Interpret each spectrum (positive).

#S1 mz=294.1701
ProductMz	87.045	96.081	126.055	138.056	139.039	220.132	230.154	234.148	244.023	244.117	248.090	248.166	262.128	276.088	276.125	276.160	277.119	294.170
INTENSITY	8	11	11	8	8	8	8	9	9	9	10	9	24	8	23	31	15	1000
ion	C4H7O2+	C6H10N+	C6H8NO2+	C7H8NO2+	C7H7O3+	-	C15H20NO+	-	-	-	-	C15H22NO2+	-	-	-	C16H22NO3+	-	precursor
The ion is C16H24NO4+. Confidence 0.99. RT = 2.7 min

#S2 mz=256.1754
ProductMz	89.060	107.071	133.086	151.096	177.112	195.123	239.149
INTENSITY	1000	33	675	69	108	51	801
ion	C4H9O2+ (piece *CCOCCO)	-	C6H13O3+ (piece *CCOCCOCCO)	C6H15O4+ (piece *OCCOCCOCCO)	C8H17O4+ (piece *CCOCCOCCOCCO)	C8H19O5+ (piece *OCCOCCOCCOCCO)	C10H23O6+
[M+NH4]+ of C10H22O6: pentaethylene glycol, OCCOCCOCCOCCOCCO. Class: Organooxygen compounds. Confidence 0.91. RT = 2.7 min.
Possible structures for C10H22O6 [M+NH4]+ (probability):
  0.91 pentaethylene glycol, OCCOCCOCCOCCOCCO
  0.09 none of these

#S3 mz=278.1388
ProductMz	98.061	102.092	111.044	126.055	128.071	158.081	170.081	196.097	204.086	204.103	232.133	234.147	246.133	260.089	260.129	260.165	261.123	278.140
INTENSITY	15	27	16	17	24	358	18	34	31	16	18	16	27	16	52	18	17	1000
ion	C5H8NO+	C5H12NO+	C6H7O2+	C6H8NO2+	C6H10NO2+	C7H12NO3+	C8H12NO3+	C10H14NO3+	-	C12H14NO2+	-	-	-	-	C15H18NO3+	-	-	precursor
The ion is C15H20NO4+. Confidence 1.00. RT = 2.7 min

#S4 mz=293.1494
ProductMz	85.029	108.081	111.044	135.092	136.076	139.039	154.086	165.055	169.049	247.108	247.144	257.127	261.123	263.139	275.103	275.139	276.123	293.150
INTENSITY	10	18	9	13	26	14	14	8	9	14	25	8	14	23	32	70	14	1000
ion	C4H5O2+	C7H10N+	C6H7O2+	C8H11N2+	C8H10NO+	C7H7O3+	C8H12NO2+	C9H9O3+	C8H9O4+	C13H15N2O3+	C14H19N2O2+	-	-	C14H19N2O3+	-	C15H19N2O3+	C15H18NO4+	precursor
The ion is C15H21N2O4+. Confidence 0.94. RT = 2.7 min

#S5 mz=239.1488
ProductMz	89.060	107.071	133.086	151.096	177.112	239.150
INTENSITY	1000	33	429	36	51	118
ion	C4H9O2+	-	C6H13O3+	-	C8H17O4+	precursor
The ion is C10H23O6+. Class: Organooxygen compounds. May be an in-source fragment. Confidence 1.00. RT = 2.7 min

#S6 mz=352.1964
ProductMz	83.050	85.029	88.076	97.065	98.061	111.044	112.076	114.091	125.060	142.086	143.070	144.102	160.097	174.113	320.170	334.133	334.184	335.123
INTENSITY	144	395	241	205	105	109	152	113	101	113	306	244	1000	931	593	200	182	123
ion	C5H7O+	C4H5O2+	C4H10NO+	C6H9O+	C5H8NO+	C6H7O2+	C6H10NO+	C6H12NO+	C7H9O2+	C7H12NO2+	C7H11O3+	C7H14NO2+	C7H14NO3+	C8H16NO3+	C14H26NO7+	-	-	-
The ion is C15H30NO8+. Class: Organooxygen compounds. Confidence 1.00. RT = 2.7 min

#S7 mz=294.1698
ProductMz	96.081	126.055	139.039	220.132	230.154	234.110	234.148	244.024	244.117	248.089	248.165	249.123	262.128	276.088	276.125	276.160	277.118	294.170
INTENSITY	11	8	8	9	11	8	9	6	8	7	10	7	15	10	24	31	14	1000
ion	C6H10N+	C6H8NO2+	C7H7O3+	-	C15H20NO+	-	-	-	-	-	C15H22NO2+	-	-	-	-	C16H22NO3+	-	precursor
The ion is C16H24NO4+. Confidence 0.99. RT = 2.8 min

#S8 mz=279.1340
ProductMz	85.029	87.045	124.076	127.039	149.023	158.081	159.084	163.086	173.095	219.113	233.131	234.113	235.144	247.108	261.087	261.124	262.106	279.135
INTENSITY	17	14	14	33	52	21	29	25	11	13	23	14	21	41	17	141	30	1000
ion	C4H5O2+	C4H7O2+	C7H10NO+	C6H7O3+	C8H5O3+	C7H12NO3+	-	C9H11N2O+	-	C12H15N2O2+	-	C13H16NO3+	C13H19N2O2+	C13H15N2O3+	-	C14H17N2O3+	-	precursor
Tentative composition C14H19N2O4+. Confidence 0.79. RT = 2.8 min

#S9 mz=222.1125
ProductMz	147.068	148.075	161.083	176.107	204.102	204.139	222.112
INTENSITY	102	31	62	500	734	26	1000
ion	C9H9NO+•	C9H10NO+	-	C11H14NO+	C12H14NO2+	-	precursor
Ion C12H16NO3+, likely [M+H]+ of C12H15NO3; structure open. Confidence 0.92. RT = 2.8 min

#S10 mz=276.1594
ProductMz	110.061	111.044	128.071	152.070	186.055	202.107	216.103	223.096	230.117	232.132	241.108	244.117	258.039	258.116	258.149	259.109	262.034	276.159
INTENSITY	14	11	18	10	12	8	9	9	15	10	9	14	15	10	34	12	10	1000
ion	C6H8NO+	C6H7O2+	C6H10NO2+	C8H10NO2+	-	-	C13H14NO2+	-	-	-	-	-	-	-	C16H20NO2+	-	-	precursor
The ion is C16H22NO3+. Confidence 0.98. RT = 2.8 min

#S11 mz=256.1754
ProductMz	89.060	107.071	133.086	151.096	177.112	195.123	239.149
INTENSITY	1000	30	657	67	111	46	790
ion	C4H9O2+ (piece *CCOCCO)	-	C6H13O3+ (piece *CCOCCOCCO)	C6H15O4+ (piece *OCCOCCOCCO)	C8H17O4+ (piece *CCOCCOCCOCCO)	C8H19O5+ (piece *OCCOCCOCCOCCO)	C10H23O6+
[M+NH4]+ of C10H22O6: pentaethylene glycol, OCCOCCOCCOCCOCCO. Class: Organooxygen compounds. Confidence 0.91. RT = 2.8 min.
Possible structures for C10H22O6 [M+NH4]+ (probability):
  0.91 pentaethylene glycol, OCCOCCOCCOCCOCCO
  0.09 none of these

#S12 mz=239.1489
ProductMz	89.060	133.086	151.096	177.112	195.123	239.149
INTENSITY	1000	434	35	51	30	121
ion	C4H9O2+	C6H13O3+	-	C8H17O4+	-	precursor
The ion is C10H23O6+. Class: Organooxygen compounds. May be an in-source fragment. Confidence 1.00. RT = 2.8 min

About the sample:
Source given for the study: Microbiota
MS platform: Q Exactive
Sample: method: Q Exactive; material: coral reef dissolved organic matter
Title: 190325 TX CU18 MCSMAC MeOH H20 FA
